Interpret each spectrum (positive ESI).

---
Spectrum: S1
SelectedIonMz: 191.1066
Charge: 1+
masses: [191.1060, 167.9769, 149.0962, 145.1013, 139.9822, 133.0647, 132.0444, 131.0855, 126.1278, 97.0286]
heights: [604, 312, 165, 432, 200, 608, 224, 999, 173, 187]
annotation: ["precursor", null, "C10H13O+ (loss of C2H2O)", "C11H13+ (loss of CH2O2)", null, "C9H9O+ (loss of C3H6O)", null, "C10H11+ (loss of C2H4O2)", null, "C5H5O2+ (loss of C7H10)"]
Call: Ion formula C12H15O2+; adduct and structure open. Estimated probability 0.99. Eluted at 97 s.

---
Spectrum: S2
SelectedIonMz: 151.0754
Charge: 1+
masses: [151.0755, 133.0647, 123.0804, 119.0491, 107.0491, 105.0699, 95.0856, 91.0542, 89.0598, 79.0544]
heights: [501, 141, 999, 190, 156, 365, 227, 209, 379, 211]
annotation: ["precursor", "C9H9O+ (loss of H2O)", "C8H11O+ (loss of CO)", "C8H7O+ (loss of CH4O)", "C7H7O+ (loss of C2H4O)", "C8H9+ (loss of CH2O2)", "C7H11+ (loss of C2O2)", "C7H7+ (loss of C2H4O2)", null, "C6H7+ (loss of C3H4O2)"]
Call: Ion formula C9H11O2+; adduct and structure open. Estimated probability 1.00. Eluted at 97 s.

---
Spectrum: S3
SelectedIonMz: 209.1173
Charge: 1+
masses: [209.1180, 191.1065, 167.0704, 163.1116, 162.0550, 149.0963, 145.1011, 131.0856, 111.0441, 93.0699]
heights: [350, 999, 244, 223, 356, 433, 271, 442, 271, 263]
annotation: ["precursor", "C12H15O2+ (loss of H2O)", "C9H11O3+ (loss of C3H6)", "C11H15O+ (loss of CH2O2)", null, "C10H13O+ (loss of C2H4O2)", "C11H13+ (loss of CH2O2 + H2O)", "C10H11+ (loss of C2H6O3)", "C6H7O2+ (loss of C6H10O)", "C7H9+"]
Call: Ion formula C12H17O3+; adduct and structure open. Estimated probability 1.00. Eluted at 97 s.

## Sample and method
Source given for the study: environmental samples
Mass spectrometer: Q Exactive
Preparation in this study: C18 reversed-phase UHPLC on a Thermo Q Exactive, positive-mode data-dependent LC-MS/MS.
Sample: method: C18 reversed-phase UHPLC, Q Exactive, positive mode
Data set: EMP 500 Metabolomics
Keywords: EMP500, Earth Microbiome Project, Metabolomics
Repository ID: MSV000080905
